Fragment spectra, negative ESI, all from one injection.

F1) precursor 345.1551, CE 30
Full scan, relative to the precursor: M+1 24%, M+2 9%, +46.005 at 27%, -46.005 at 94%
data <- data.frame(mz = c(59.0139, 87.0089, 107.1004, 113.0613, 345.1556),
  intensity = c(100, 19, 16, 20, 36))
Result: Composition C16H25O8-; not identified further. (p = 0.93). Elutes at 2.2 min.
Peak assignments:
- 59.0139 C2H3O2-
- 87.0089 C3H3O3-
- 113.0613 C6H9O2-
- 345.1556 precursor

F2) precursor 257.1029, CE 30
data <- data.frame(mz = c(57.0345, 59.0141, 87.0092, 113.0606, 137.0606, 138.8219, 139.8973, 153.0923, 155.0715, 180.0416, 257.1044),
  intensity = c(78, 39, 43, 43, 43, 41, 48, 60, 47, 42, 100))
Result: Composition C12H17O6-; not identified further. (p = 0.99). Elutes at 2.2 min.
Peak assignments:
- 57.0345 C3H5O-
- 59.0141 C2H3O2- (loss of C10H14O4)
- 87.0092 C3H3O3- (loss of C9H14O3)
- 113.0606 C6H9O2- (loss of C6H8O4)
- 137.0606 C8H9O2- (loss of C4H8O4)
- 153.0923 C9H13O2- (loss of C3H4O4)
- 155.0715 C8H11O3- (loss of C4H6O3)
- 257.1044 precursor

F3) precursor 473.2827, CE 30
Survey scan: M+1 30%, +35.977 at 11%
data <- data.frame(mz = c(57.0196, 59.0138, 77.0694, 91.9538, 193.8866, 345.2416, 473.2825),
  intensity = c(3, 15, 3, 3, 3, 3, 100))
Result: Unassigned. Elutes at 2.2 min.

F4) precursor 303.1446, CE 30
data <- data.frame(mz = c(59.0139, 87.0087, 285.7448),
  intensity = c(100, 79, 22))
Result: Composition C14H23O7-; not identified further. (p = 0.97). Elutes at 2.2 min.
Peak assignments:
- 59.0139 C2H3O2-
- 87.0087 C3H3O3-

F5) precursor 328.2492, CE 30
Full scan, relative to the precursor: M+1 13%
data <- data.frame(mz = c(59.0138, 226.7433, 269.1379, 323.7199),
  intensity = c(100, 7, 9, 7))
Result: Composition C18H34NO4-; not identified further. (p = 0.90). Elutes at 2.3 min.
Peak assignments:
- 59.0138 C2H3O2-

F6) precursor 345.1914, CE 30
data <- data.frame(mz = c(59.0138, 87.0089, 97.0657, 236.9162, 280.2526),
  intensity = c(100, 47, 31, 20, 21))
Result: Composition C17H29O7-; not identified further. (p = 0.94). Elutes at 2.2 min.
Peak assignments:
- 59.0138 C2H3O2-
- 87.0089 C3H3O3-
- 97.0657 C6H9O-

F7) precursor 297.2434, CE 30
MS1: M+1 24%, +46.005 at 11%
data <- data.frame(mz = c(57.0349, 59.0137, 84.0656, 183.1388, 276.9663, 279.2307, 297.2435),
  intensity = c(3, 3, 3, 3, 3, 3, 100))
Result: Composition C18H33O3-; not identified further. (p = 0.94). Elutes at 2.2 min.
Peak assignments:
- 57.0349 C3H5O-
- 59.0137 C2H3O2-
- 183.1388 C11H19O2- (loss of C7H14O)
- 297.2435 precursor

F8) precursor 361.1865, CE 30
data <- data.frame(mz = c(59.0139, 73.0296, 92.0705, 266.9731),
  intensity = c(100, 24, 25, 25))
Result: Composition C17H29O8-; not identified further. (p = 0.98). Elutes at 2.2 min.
Peak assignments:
- 59.0139 C2H3O2-
- 73.0296 C3H5O2-

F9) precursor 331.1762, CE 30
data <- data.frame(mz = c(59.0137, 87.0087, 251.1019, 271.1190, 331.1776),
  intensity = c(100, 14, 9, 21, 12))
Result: Composition C16H27O7-; not identified further. (p = 0.98). Elutes at 2.2 min.
Peak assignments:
- 59.0137 C2H3O2-
- 87.0087 C3H3O3-
- 271.1190 C13H19O6- (loss of C3H8O)
- 331.1776 precursor

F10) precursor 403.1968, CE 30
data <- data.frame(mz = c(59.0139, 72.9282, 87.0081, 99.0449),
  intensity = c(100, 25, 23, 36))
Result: Composition C19H31O9-; not identified further. (p = 0.92). Elutes at 2.3 min.
Peak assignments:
- 59.0139 C2H3O2-
- 87.0081 C3H3O3-
- 99.0449 C5H7O2-

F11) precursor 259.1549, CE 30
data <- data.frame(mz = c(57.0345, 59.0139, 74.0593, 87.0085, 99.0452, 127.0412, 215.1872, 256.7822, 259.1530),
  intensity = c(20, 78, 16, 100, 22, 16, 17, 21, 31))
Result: Composition C13H23O5-; not identified further. (p = 1.00). Elutes at 2.3 min.
Peak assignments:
- 57.0345 C3H5O-
- 59.0139 C2H3O2-
- 87.0085 C3H3O3- (loss of C10H20O2)
- 99.0452 C5H7O2- (loss of C8H16O3)
- 259.1530 precursor

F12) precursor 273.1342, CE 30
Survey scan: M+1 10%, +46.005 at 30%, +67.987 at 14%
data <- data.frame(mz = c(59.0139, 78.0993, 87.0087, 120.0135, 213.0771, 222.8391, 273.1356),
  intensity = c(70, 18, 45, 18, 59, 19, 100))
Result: Composition C13H21O6-; not identified further. (p = 0.99). Elutes at 2.2 min.
Peak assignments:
- 59.0139 C2H3O2-
- 87.0087 C3H3O3- (loss of C10H18O3)
- 213.0771 C10H13O5- (loss of C3H8O)
- 273.1356 precursor

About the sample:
Organism: Caenorhabditis elegans
Instrument: Thermo Orbitrap ID-X Tribrid
Study design: Lipidomics of C. elegans comparing wild type, osm-8 null mutants and osm-8; ptr-23 double mutants grown under isotonic conditions. The study asks how skin-expressed osm-8 and ptr-23 alter lysosomal lipids such as BMP.
Genotype: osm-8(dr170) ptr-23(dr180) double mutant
Method: negative mode lipidomics, C18
Medium: NGM plates with OP50, 51 mM NaCl
Time: day 1 adult
Material: whole worms (day 1 adults)
Data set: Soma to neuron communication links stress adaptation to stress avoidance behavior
